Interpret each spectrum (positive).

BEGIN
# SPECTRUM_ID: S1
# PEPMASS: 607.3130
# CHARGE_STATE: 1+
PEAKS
124.0759  31
148.0757  239 C9H10NO+
166.0864  999 C9H12NO2+
167.0899  93
180.1021  152 C10H14NO2+
273.1598  69 C16H21N2O2+
291.1697  240 C16H23N2O3+
292.1743  26
303.1701  47 C17H23N2O3+
305.1493  42 C16H21N2O4+
END
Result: Composition C33H43N4O7+; not identified further. Class: Tetrapyrroles and derivatives. Confidence 0.97. RT = 3.8 min

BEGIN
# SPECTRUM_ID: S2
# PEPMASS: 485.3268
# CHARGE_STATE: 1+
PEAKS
95.0856  999 C7H11+
107.0857  677 C8H11+
119.0856  730 C9H11+
121.1013  632
133.1012  596 C10H13+
145.1013  695 C11H13+
149.1327  619 C11H17+
159.1170  726 C12H15+
173.1326  809 C13H17+
175.1482  624 C13H19+
END
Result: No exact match. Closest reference: 3-O-Acetyl-16alpha-hydroxytrametenolic acid, CC(=O)OC1CCC2(C)C3=C(CCC2C1(C)C)C1(C)CC(O)C(C(CCC=C(C)C)C(=O)O)C1(C)CC3 ([M+H]+ 515.3731), shifted by -30.0470 (-C2H6). So [M+H]+ of C30H44O5. The formula is firmer than the structure. RT = 4.0 min

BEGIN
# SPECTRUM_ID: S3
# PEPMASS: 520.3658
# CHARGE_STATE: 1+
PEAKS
95.0857  999 C7H11+
109.1014  652 C8H13+
119.0857  789 C9H11+
145.1015  620 C11H13+
159.1171  834 C12H15+
161.1326  749 C12H17+
173.1327  906 C13H17+
175.1484  914 C13H19+
187.1483  779 C14H19+
467.3151  590 C30H43O4+
END
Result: Composition C30H50NO6+; not identified further. Class: Prenol lipids. Confidence 1.00. RT = 4.0 min

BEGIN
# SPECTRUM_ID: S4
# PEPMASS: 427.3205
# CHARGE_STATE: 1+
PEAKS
81.0701  962 C6H9+
95.0856  999 C7H11+
107.0855  973 C8H11+
119.0856  692 C9H11+
121.1012  732
133.1013  689 C10H13+
147.1169  722 C11H15+
159.1172  871 C12H15+
171.1169  762 C13H15+
175.1484  868 C13H19+
END
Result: Composition C28H43O3+; not identified further. Confidence 1.00. RT = 4.1 min

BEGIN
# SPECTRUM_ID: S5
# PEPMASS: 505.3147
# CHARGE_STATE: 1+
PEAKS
95.0857  825 C7H11+
107.0857  726 C8H11+
119.0859  779 C9H11+
133.1013  869 C10H13+
147.1169  832 C11H15+
159.1172  888 C12H15+
161.1328  705 C12H17+
173.1327  934 C13H17+
175.1483  999 C13H19+
187.1483  805 C14H19+
END
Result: Likely formula C29H44O7 ([M+H]+, ion C29H45O7+). Confidence 0.76. RT = 4.2 min

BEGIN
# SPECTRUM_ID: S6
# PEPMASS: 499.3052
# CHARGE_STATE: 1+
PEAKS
95.0856  723 C7H11+
119.0857  540 C9H11+
121.1013  999
145.1013  578 C11H13+
147.1168  495 C11H15+
159.1171  635 C12H15+
173.1325  828 C13H17+
175.1482  561 C13H19+
187.1483  886 C14H19+
191.1433  638 C13H19O+
END
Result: Composition C30H43O6+; not identified further. Class: Prenol lipids. Confidence 1.00. RT = 4.4 min

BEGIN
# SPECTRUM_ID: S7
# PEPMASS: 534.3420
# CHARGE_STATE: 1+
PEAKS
81.0701  423 C6H9+
95.0857  450 C7H11+
111.0805  448 C7H11O+
121.1012  491
133.1011  441 C10H13+
173.1325  609 C13H17+
175.1483  999 C13H19+
187.1481  432 C14H19+
453.2991  696 C29H41O4+
471.3099  853 C29H43O5+
END
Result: Best ion formula, uncertain: C30H48NO7+. Confidence 0.74. RT = 4.4 min

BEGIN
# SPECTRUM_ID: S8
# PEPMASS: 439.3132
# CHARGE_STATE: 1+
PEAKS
95.0856  999 C7H11+
107.0856  594 C8H11+
109.1013  506 C8H13+
119.0856  814 C9H11+
121.1012  582
173.1326  491 C13H17+
175.1483  527 C13H19+
187.1483  568 C14H19+
189.1639  657 C14H21+
201.1638  529 C15H21+
END
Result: Level 4: C28H40FN2O+. RT = 4.4 min

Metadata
Species: Mus musculus
Acquired on: Q Exactive
Material: feces
Strain: C57BL/6N
Method: C18 UHPLC, Q Exactive, positive mode
Data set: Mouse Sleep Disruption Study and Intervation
